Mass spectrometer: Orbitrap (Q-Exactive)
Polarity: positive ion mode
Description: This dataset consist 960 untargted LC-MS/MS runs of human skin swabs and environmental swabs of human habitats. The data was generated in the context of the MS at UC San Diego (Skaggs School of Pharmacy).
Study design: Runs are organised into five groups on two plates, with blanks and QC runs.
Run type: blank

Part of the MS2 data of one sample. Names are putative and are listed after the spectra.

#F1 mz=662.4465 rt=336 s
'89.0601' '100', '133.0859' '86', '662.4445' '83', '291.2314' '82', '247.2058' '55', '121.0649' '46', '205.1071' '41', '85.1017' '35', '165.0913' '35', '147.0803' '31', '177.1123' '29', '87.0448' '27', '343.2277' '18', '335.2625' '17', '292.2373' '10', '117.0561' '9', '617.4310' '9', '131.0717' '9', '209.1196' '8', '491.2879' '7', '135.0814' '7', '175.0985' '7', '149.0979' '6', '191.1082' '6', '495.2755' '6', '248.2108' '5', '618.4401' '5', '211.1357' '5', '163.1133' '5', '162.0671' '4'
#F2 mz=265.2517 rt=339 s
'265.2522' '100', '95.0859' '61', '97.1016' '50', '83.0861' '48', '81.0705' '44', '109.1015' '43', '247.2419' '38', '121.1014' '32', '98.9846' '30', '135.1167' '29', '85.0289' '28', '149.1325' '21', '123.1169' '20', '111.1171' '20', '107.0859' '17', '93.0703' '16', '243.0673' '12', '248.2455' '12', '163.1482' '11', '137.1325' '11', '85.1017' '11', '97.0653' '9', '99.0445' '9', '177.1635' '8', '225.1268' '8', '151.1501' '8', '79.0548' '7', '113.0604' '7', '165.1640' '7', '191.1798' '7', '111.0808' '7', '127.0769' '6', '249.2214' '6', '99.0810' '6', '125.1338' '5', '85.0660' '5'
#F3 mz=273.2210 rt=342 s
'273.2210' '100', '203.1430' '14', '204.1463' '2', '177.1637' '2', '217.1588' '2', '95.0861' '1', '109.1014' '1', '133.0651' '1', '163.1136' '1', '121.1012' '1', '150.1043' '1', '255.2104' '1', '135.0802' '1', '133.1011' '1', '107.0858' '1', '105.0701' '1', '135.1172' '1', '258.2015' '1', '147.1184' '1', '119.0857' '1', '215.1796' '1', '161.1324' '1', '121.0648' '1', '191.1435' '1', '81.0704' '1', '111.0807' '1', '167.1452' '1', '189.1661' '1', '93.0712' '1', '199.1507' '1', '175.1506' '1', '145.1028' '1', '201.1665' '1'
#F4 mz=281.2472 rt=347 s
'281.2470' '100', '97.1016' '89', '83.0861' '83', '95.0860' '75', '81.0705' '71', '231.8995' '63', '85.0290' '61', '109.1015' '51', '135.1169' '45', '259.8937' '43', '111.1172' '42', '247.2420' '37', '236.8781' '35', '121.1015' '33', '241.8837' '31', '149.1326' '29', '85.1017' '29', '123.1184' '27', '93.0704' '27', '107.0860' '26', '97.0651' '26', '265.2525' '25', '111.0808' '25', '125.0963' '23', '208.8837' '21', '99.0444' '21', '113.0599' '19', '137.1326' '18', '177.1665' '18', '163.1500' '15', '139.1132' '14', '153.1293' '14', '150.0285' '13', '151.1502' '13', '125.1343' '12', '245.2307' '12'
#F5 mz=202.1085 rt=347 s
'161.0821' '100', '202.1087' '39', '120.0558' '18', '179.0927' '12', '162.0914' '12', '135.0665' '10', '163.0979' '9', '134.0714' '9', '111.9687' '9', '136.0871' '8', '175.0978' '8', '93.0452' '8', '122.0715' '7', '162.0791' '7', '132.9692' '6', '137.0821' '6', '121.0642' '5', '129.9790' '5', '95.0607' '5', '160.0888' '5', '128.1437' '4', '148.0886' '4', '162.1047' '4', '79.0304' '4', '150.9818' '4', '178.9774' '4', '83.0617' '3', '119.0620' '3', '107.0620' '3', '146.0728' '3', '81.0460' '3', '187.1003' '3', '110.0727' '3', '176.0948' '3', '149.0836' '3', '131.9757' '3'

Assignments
F1 (662.4465): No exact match. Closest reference: Nonoxynol-9, CCCCCCCCCc1ccc(OCCOCCOCCOCCOCCOCCOCCOCCOCCO)cc1 ([M+NH4]+ 634.4525), shifted by +27.9949 (+CO). Ion C34H64NO11+, neutral C34H60O11. The formula is firmer than the structure.
Peaks: 85.1017: C6H13+; 87.0448: C4H7O2+; 89.0601: C4H9O2+; 121.0649: C8H9O+; 133.0859: C6H13O3+; 135.0814: C9H11O+; 147.0803: C10H11O+; 165.0913: C10H13O2+; 177.1123: C8H17O4+; 191.1082: C12H15O2+; 205.1071: C9H17O5+; 247.2058: C17H27O+; 291.2314: C19H31O2+; 335.2625: C24H33N+•; 491.2879: C24H43O10+; 662.4445: C34H64NO11+ (precursor)
F2 (265.2517): Ion formula C18H33O+; adduct and structure open.
Peaks: 79.0548: C6H7+; 81.0705: C6H9+; 83.0861: C6H11+; 85.1017: C6H13+; 93.0703: C7H9+; 95.0859: C7H11+; 97.0653: C6H9O+; 97.1016: C7H13+; 99.0810: C6H11O+; 107.0859: C8H11+; 109.1015: C8H13+; 111.0808: C7H11O+; 111.1171: C8H15+; 121.1014: C9H13+; 123.1169: C9H15+; 135.1167: C10H15+; 137.1325: C10H17+; 149.1325: C11H17+; 163.1482: C12H19+; 165.1640: C12H21+; 177.1635: C13H21+; 191.1798: C14H23+; 247.2419: C18H31+; 249.2214: C17H29O+; 265.2522: C18H33O+ (precursor)
F3 (273.2210): C19H29O+; most likely C19H28O as [M+H]+. No structure assigned.
Peaks: 81.0704: C6H9+; 95.0861: C7H11+; 105.0701: C8H9+; 107.0858: C8H11+; 109.1014: C8H13+; 111.0807: C7H11O+; 119.0857: C9H11+; 121.0648: C8H9O+; 121.1012: C9H13+; 133.0651: C9H9O+; 133.1011: C10H13+; 135.0802: C9H11O+; 135.1172: C10H15+; 161.1324: C12H17+; 177.1637: C13H21+; 191.1435: C13H19O+; 203.1430: C14H19O+; 215.1796: C16H23+; 217.1588: C15H21O+; 255.2104: C19H27+; 273.2210: C19H29O+ (precursor)
F4 (281.2472): Ion formula C18H33O2+; adduct and structure open.
Peaks: 81.0705: C6H9+; 83.0861: C6H11+; 85.0290: C4H5O2+; 85.1017: C6H13+; 93.0704: C7H9+; 95.0860: C7H11+; 97.0651: C6H9O+; 97.1016: C7H13+; 99.0444: C5H7O2+; 107.0860: C8H11+; 109.1015: C8H13+; 111.0808: C7H11O+; 111.1172: C8H15+; 113.0599: C6H9O2+; 121.1015: C9H13+; 125.0963: C8H13O+; 135.1169: C10H15+; 137.1326: C10H17+; 149.1326: C11H17+; 281.2470: C18H33O2+ (precursor)
F5 (202.1085): Ion formula C10H12N5+; adduct and structure open.
Peaks: 93.0452: C5H5N2+; 95.0607: C5H7N2+; 120.0558: C6H6N3+; 122.0715: C6H8N3+; 134.0714: C7H8N3+; 135.0665: C6H7N4+; 136.0871: C7H10N3+; 137.0821: C6H9N4+; 161.0821: C8H9N4+; 162.0914: C8H10N4+•; 163.0979: C8H11N4+; 175.0978: C9H11N4+; 202.1087: C10H12N5+ (precursor)
